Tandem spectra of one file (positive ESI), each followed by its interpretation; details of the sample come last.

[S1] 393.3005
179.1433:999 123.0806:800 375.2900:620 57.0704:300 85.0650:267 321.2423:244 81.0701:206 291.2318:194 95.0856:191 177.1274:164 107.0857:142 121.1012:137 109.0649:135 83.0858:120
The ion is best explained as C24H41O4+. RT 4.4 min.
Fragment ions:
  57.0704 C4H9+
  81.0701 C6H9+
  83.0858 C6H11+
  85.0650 C5H9O+
  95.0856 C7H11+
  107.0857 C8H11+
  109.0649 C7H9O+
  121.1012 C9H13+
  123.0806 C8H11O+
  177.1274 C12H17O+
  179.1433 C12H19O+
  291.2318 C19H31O2+
  321.2423 C20H33O3+ loss of C4H8O
  375.2900 C24H39O3+ loss of H2O

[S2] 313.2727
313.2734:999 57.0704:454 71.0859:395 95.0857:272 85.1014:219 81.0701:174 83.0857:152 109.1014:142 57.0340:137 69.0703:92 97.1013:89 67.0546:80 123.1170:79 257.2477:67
Ion formula C19H37O3+; adduct and structure open. Likely class: Glycerolipids. RT 4.3 min.
Fragment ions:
  57.0340 C3H5O+
  57.0704 C4H9+
  67.0546 C5H7+
  69.0703 C5H9+
  71.0859 C5H11+
  81.0701 C6H9+
  83.0857 C6H11+
  85.1014 C6H13+
  95.0857 C7H11+
  97.1013 C7H13+
  109.1014 C8H13+
  123.1170 C9H15+
  257.2477 C16H33O2+ loss of C3H4O
  313.2734 precursor

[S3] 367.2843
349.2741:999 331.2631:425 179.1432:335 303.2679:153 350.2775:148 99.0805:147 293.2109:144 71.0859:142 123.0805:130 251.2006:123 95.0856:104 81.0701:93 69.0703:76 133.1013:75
C22H39O4+; most likely C22H38O4 as [M+H]+. No structure assigned. RT 4.4 min.
Fragment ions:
  69.0703 C5H9+
  71.0859 C5H11+
  81.0701 C6H9+
  95.0856 C7H11+
  99.0805 C6H11O+
  123.0805 C8H11O+
  133.1013 C10H13+
  179.1432 C12H19O+
  251.2006 C16H27O2+
  293.2109 C18H29O3+ loss of C4H10O
  303.2679 C21H35O+ loss of CH2O2 + H2O
  331.2631 C22H35O2+ loss of 2 H2O
  349.2741 C22H37O3+ loss of H2O

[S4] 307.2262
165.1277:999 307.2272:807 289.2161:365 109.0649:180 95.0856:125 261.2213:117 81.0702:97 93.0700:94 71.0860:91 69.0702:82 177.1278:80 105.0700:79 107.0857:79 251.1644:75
Ion formula C19H31O3+; adduct and structure open. RT 4.2 min.
Fragment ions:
  69.0702 C5H9+
  71.0860 C5H11+
  81.0702 C6H9+
  93.0700 C7H9+
  95.0856 C7H11+
  105.0700 C8H9+
  107.0857 C8H11+
  109.0649 C7H9O+
  165.1277 C11H17O+
  177.1278 C12H17O+
  251.1644 C15H23O3+ loss of C4H8
  261.2213 C18H29O+ loss of CH2O2
  289.2161 C19H29O2+ loss of H2O
  307.2272 precursor

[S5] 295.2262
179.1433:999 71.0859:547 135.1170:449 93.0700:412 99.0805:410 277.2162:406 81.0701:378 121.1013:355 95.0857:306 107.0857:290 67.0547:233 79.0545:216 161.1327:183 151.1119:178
[M+H]+ of FA 18:3;O, C18H30O3; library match, given at the level the spectrum supports. RT 4.5 min.
Fragment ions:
  67.0547 C5H7+
  71.0859 C5H11+
  79.0545 C6H7+
  81.0701 C6H9+
  93.0700 C7H9+
  95.0857 C7H11+
  99.0805 C6H11O+
  107.0857 C8H11+
  121.1013 C9H13+
  135.1170 C10H15+
  151.1119 C10H15O+
  161.1327 C12H17+
  179.1433 C12H19O+
  277.2162 C18H29O2+ loss of H2O

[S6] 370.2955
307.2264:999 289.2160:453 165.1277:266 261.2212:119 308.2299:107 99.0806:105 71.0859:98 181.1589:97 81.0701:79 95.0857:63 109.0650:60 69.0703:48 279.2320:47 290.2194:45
C21H40NO4+; most likely C21H36O4 as [M+NH4]+. No structure assigned. RT 4.2 min.
Fragment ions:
  69.0703 C5H9+
  71.0859 C5H11+
  81.0701 C6H9+
  95.0857 C7H11+
  99.0806 C6H11O+
  109.0650 C7H9O+
  165.1277 C11H17O+
  181.1589 C12H21O+
  261.2212 C18H29O+
  279.2320 C18H31O2+ loss of C3H9NO2
  289.2160 C19H29O2+ loss of C2H11NO2
  307.2264 C19H31O3+ loss of C2H9NO

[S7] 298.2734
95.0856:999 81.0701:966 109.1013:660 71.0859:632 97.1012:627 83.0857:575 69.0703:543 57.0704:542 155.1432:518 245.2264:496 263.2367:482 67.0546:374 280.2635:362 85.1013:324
Ion formula C18H36NO2+; adduct and structure open. Likely class: Fatty Acyls. RT 4.6 min.
Fragment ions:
  57.0704 C4H9+
  67.0546 C5H7+
  69.0703 C5H9+
  71.0859 C5H11+
  81.0701 C6H9+
  83.0857 C6H11+
  85.1013 C6H13+
  95.0856 C7H11+
  97.1012 C7H13+
  109.1013 C8H13+
  155.1432 C10H19O+
  245.2264 C18H29+ loss of 2 H2O + NH3
  263.2367 C18H31O+ loss of H2O + NH3
  280.2635 C18H34NO+ loss of H2O

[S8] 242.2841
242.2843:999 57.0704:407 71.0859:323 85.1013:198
Ion formula C16H36N+; adduct and structure open. Likely class: Organonitrogen compounds. RT 4.5 min.
Fragment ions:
  57.0704 C4H9+
  71.0859 C5H11+
  85.1013 C6H13+
  242.2843 precursor

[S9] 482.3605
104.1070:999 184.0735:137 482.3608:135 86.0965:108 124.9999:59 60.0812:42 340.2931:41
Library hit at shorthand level: LPC O-16:0 | C24H52NO6P | [M+H]+. The spectrum gives chain length, not branching or attachment site. RT 4.6 min.
Fragment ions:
  60.0812 C3H10N+
  86.0965 C5H12N+
  104.1070 C5H14NO+
  124.9999 C2H6O4P+
  184.0735 C5H15NO4P+
  482.3608 precursor

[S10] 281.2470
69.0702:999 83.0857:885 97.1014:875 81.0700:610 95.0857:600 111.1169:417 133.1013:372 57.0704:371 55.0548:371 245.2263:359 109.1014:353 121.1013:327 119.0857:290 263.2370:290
Ion formula C18H33O2+; adduct and structure open. Likely class: Fatty Acyls. RT 4.5 min.
Fragment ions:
  55.0548 C4H7+
  57.0704 C4H9+
  69.0702 C5H9+
  81.0700 C6H9+
  83.0857 C6H11+
  95.0857 C7H11+
  97.1014 C7H13+
  109.1014 C8H13+
  111.1169 C8H15+
  119.0857 C9H11+
  121.1013 C9H13+
  133.1013 C10H13+
  245.2263 C18H29+ loss of 2 H2O
  263.2370 C18H31O+ loss of H2O

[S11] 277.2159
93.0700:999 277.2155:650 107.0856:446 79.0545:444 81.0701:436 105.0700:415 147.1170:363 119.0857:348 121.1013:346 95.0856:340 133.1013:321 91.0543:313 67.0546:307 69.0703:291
Ion formula C18H29O2+; adduct and structure open. RT 4.2 min.
Fragment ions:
  67.0546 C5H7+
  69.0703 C5H9+
  79.0545 C6H7+
  81.0701 C6H9+
  91.0543 C7H7+
  93.0700 C7H9+
  95.0856 C7H11+
  105.0700 C8H9+
  107.0856 C8H11+
  119.0857 C9H11+
  121.1013 C9H13+
  133.1013 C10H13+
  147.1170 C11H15+
  277.2155 precursor

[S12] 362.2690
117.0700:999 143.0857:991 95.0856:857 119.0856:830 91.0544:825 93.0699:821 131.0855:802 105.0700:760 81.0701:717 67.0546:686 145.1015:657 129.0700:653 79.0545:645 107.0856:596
Ion formula C22H36NO3+; adduct and structure open. RT 4.6 min.
Fragment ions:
  67.0546 C5H7+
  79.0545 C6H7+
  81.0701 C6H9+
  91.0544 C7H7+
  93.0699 C7H9+
  95.0856 C7H11+
  105.0700 C8H9+
  107.0856 C8H11+
  117.0700 C9H9+
  119.0856 C9H11+
  129.0700 C10H9+
  131.0855 C10H11+
  143.0857 C11H11+
  145.1015 C11H13+

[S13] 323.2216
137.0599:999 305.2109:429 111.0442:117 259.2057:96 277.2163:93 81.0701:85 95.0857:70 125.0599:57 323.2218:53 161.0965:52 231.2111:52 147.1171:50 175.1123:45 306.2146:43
Level 3: related to the [M+H]+ ion of 5-(1,2,4a,5-tetramethyl-7-oxo-3,4,8,8a-tetrahydro-2H-naphthalen-1-yl)-3-methylpentanoic acid, CC1=CC(=O)CC2C1(C)CCC(C)C2(C)CCC(C)CC(=O)O, with +O -CH2 (+1.9793 Da). That gives C19H30O4 ([M+H]+). The scaffold is a hypothesis. RT 4.5 min.
Fragment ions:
  81.0701 C6H9+
  95.0857 C7H11+
  111.0442 C6H7O2+
  125.0599 C7H9O2+
  137.0599 C8H9O2+
  147.1171 C11H15+
  161.0965 C11H13O+
  175.1123 C12H15O+
  259.2057 C18H27O+ loss of CH2O2 + H2O
  305.2109 C19H29O3+ loss of H2O
  323.2218 precursor

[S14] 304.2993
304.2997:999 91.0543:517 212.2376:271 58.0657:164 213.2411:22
Ion formula C21H38N+; adduct and structure open. Likely class: Benzene and substituted derivatives. RT 4.3 min.
Fragment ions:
  58.0657 C3H8N+
  91.0543 C7H7+
  212.2376 C14H30N+ loss of C7H8
  304.2997 precursor

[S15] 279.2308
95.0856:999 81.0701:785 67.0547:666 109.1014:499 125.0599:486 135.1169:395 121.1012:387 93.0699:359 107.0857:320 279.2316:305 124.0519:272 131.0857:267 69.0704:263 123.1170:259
Ion formula C18H31O2+; adduct and structure open. RT 4.4 min.
Fragment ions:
  67.0547 C5H7+
  69.0704 C5H9+
  81.0701 C6H9+
  93.0699 C7H9+
  95.0856 C7H11+
  107.0857 C8H11+
  109.1014 C8H13+
  121.1012 C9H13+
  123.1170 C9H15+
  124.0519 C7H8O2+•
  125.0599 C7H9O2+
  131.0857 C10H11+
  135.1169 C10H15+
  279.2316 precursor

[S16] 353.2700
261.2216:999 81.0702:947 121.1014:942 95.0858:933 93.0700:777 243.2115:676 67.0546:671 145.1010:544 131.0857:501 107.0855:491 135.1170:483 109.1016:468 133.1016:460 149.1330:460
Ion formula C21H37O4+; adduct and structure open. RT 4.3 min.
Fragment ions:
  67.0546 C5H7+
  81.0702 C6H9+
  93.0700 C7H9+
  95.0858 C7H11+
  107.0855 C8H11+
  109.1016 C8H13+
  121.1014 C9H13+
  131.0857 C10H11+
  133.1016 C10H13+
  135.1170 C10H15+
  145.1010 C11H13+
  149.1330 C11H17+
  243.2115 C18H27+
  261.2216 C18H29O+ loss of C3H8O3

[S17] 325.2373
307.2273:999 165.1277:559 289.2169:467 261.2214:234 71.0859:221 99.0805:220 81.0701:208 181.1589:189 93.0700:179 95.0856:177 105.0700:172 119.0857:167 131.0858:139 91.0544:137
C19H33O4+; most likely C19H32O4 as [M+H]+. No structure assigned. RT 4.3 min.
Fragment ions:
  71.0859 C5H11+
  81.0701 C6H9+
  91.0544 C7H7+
  93.0700 C7H9+
  95.0856 C7H11+
  99.0805 C6H11O+
  105.0700 C8H9+
  119.0857 C9H11+
  131.0858 C10H11+
  165.1277 C11H17O+
  181.1589 C12H21O+
  261.2214 C18H29O+ loss of CH2O2 + H2O
  289.2169 C19H29O2+ loss of 2 H2O
  307.2273 C19H31O3+ loss of H2O

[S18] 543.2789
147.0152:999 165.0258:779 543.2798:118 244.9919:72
Not annotated. RT 4.5 min.

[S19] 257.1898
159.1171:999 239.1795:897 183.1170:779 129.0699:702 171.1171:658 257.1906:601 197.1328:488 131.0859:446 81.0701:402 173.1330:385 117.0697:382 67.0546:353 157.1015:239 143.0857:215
Ion formula C18H25O+; adduct and structure open. RT 4.6 min.
Fragment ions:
  67.0546 C5H7+
  81.0701 C6H9+
  117.0697 C9H9+
  129.0699 C10H9+
  131.0859 C10H11+
  143.0857 C11H11+
  157.1015 C12H13+
  159.1171 C12H15+ loss of C6H10O
  171.1171 C13H15+ loss of C5H10O
  173.1330 C13H17+ loss of C5H8O
  183.1170 C14H15+ loss of C4H10O
  197.1328 C15H17+ loss of C3H8O
  239.1795 C18H23+ loss of H2O
  257.1906 precursor

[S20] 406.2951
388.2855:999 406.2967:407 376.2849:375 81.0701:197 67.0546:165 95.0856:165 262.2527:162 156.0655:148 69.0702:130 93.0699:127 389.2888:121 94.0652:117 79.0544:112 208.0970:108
Ion formula C24H40NO4+; adduct and structure open. RT 4.5 min.
Fragment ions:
  67.0546 C5H7+
  69.0702 C5H9+
  79.0544 C6H7+
  81.0701 C6H9+
  93.0699 C7H9+
  94.0652 C6H8N+
  95.0856 C7H11+
  156.0655 C7H10NO3+
  208.0970 C11H14NO3+
  262.2527 C18H32N+
  376.2849 C23H38NO3+ loss of CH2O
  388.2855 C24H38NO3+ loss of H2O
  406.2967 precursor

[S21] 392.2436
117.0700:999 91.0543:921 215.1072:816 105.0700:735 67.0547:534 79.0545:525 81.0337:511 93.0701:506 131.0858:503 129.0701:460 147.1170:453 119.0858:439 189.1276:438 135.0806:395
Ion formula C22H34NO5+; adduct and structure open. RT 4.5 min.
Fragment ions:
  67.0547 C5H7+
  79.0545 C6H7+
  81.0337 C5H5O+
  91.0543 C7H7+
  93.0701 C7H9+
  105.0700 C8H9+
  117.0700 C9H9+
  119.0858 C9H11+
  129.0701 C10H9+
  131.0858 C10H11+
  135.0806 C9H11O+
  147.1170 C11H15+
  189.1276 C13H17O+
  215.1072 C14H15O2+

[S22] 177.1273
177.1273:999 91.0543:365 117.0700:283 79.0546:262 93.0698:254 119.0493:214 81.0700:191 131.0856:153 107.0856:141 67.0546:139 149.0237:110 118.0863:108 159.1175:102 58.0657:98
Ion formula C12H17O+; adduct and structure open. RT 4.3 min.
Fragment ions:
  67.0546 C5H7+
  79.0546 C6H7+ loss of C6H10O
  81.0700 C6H9+ loss of C6H8O
  91.0543 C7H7+ loss of C5H10O
  93.0698 C7H9+ loss of C5H8O
  107.0856 C8H11+ loss of C4H6O
  117.0700 C9H9+ loss of C3H8O
  119.0493 C8H7O+ loss of C4H10
  131.0856 C10H11+ loss of C2H6O
  159.1175 C12H15+ loss of H2O
  177.1273 precursor

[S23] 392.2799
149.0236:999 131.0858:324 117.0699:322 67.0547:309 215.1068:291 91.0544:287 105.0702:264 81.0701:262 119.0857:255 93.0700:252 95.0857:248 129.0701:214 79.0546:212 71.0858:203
Ion formula C23H38NO4+; adduct and structure open. RT 4.5 min.
Fragment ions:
  67.0547 C5H7+
  71.0858 C5H11+
  79.0546 C6H7+
  81.0701 C6H9+
  91.0544 C7H7+
  93.0700 C7H9+
  95.0857 C7H11+
  105.0702 C8H9+
  117.0699 C9H9+
  119.0857 C9H11+
  129.0701 C10H9+
  131.0858 C10H11+
  149.0236 C8H5O3+
  215.1068 C14H15O2+

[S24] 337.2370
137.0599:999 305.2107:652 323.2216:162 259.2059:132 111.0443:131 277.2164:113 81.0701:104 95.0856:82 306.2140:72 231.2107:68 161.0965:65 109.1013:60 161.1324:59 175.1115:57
C20H33O4+; most likely C20H32O4 as [M+H]+. No structure assigned. RT 4.6 min.
Fragment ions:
  81.0701 C6H9+
  95.0856 C7H11+
  109.1013 C8H13+
  111.0443 C6H7O2+
  137.0599 C8H9O2+
  161.0965 C11H13O+
  161.1324 C12H17+
  175.1115 C12H15O+
  231.2107 C17H27+
  259.2059 C18H27O+ loss of C2H6O3
  277.2164 C18H29O2+ loss of C2H4O2
  305.2107 C19H29O3+ loss of CH4O
  323.2216 C19H31O4+ loss of CH2

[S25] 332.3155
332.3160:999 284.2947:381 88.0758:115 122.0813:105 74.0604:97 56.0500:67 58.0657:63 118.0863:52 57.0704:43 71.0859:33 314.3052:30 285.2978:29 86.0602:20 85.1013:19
Best ion formula, uncertain: C19H42NO3+. RT 4.2 min.
Fragment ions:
  56.0500 C3H6N+
  57.0704 C4H9+
  58.0657 C3H8N+
  71.0859 C5H11+
  74.0604 C3H8NO+
  85.1013 C6H13+
  86.0602 C4H8NO+
  88.0758 C4H10NO+
  118.0863 C5H12NO2+
  122.0813 C4H12NO3+
  284.2947 C18H38NO+ loss of CH4O2
  314.3052 C19H40NO2+ loss of H2O
  332.3160 precursor

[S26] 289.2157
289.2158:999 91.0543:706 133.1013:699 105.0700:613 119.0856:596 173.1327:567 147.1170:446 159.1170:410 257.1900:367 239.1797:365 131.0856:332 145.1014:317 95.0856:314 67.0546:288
Ion formula C19H29O2+; adduct and structure open. RT 4.6 min.
Fragment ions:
  67.0546 C5H7+
  91.0543 C7H7+
  95.0856 C7H11+
  105.0700 C8H9+
  119.0856 C9H11+
  131.0856 C10H11+
  133.1013 C10H13+
  145.1014 C11H13+
  147.1170 C11H15+
  159.1170 C12H15+
  173.1327 C13H17+
  239.1797 C18H23+ loss of CH6O2
  257.1900 C18H25O+ loss of CH4O
  289.2158 precursor

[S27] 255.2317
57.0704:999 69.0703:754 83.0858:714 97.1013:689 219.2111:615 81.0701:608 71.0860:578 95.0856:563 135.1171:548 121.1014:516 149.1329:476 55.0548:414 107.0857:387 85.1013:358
Ion formula C16H31O2+; adduct and structure open. Likely class: Fatty Acyls. RT 4.3 min.
Fragment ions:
  55.0548 C4H7+
  57.0704 C4H9+
  69.0703 C5H9+
  71.0860 C5H11+
  81.0701 C6H9+
  83.0858 C6H11+
  85.1013 C6H13+
  95.0856 C7H11+
  97.1013 C7H13+
  107.0857 C8H11+
  121.1014 C9H13+
  135.1171 C10H15+
  219.2111 C16H27+ loss of 2 H2O

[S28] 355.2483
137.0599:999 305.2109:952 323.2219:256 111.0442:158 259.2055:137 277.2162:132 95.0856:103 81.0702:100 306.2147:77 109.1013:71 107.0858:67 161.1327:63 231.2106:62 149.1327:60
C20H35O5+; most likely C20H34O5 as [M+H]+. No structure assigned. RT 4.5 min.
Fragment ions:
  81.0702 C6H9+
  95.0856 C7H11+
  107.0858 C8H11+
  109.1013 C8H13+
  111.0442 C6H7O2+
  137.0599 C8H9O2+
  149.1327 C11H17+
  161.1327 C12H17+
  231.2106 C17H27+
  259.2055 C18H27O+ loss of C2H8O4
  277.2162 C18H29O2+ loss of C2H6O3
  305.2109 C19H29O3+ loss of CH6O2
  323.2219 C19H31O4+ loss of CH4O

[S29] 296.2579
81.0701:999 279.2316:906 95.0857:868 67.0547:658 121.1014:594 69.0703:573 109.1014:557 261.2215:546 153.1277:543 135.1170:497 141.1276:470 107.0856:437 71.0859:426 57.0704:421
Ion formula C18H34NO2+; adduct and structure open. RT 4.4 min.
Fragment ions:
  57.0704 C4H9+
  67.0547 C5H7+
  69.0703 C5H9+
  71.0859 C5H11+
  81.0701 C6H9+
  95.0857 C7H11+
  107.0856 C8H11+
  109.1014 C8H13+
  121.1014 C9H13+
  135.1170 C10H15+
  141.1276 C9H17O+
  153.1277 C10H17O+
  261.2215 C18H29O+ loss of H2O + NH3
  279.2316 C18H31O2+ loss of NH3

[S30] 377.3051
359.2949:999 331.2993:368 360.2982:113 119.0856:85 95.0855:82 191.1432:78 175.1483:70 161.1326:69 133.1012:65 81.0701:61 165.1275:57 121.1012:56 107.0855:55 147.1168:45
C24H41O3+; most likely C24H40O3 as [M+H]+. No structure assigned. RT 4.6 min.
Structure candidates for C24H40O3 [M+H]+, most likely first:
  CCCCCc1oc(C=CCCCCCCCCCCC(=O)O)c(C)c1C (in silico) 12%
  none of these 88%
Fragment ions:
  81.0701 C6H9+
  95.0855 C7H11+
  107.0855 C8H11+
  119.0856 C9H11+
  121.1012 C9H13+
  133.1012 C10H13+
  147.1168 C11H15+
  161.1326 C12H17+
  165.1275 C11H17O+
  175.1483 C13H19+
  191.1432 C13H19O+
  331.2993 C23H39O+ loss of CH2O2
  359.2949 C24H39O2+ loss of H2O

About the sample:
Source given for the study: environmental samples
Mass spectrometer: Q Exactive
Preparation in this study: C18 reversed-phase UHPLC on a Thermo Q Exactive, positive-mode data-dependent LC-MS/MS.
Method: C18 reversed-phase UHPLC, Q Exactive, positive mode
Data set: EMP 500 Metabolomics
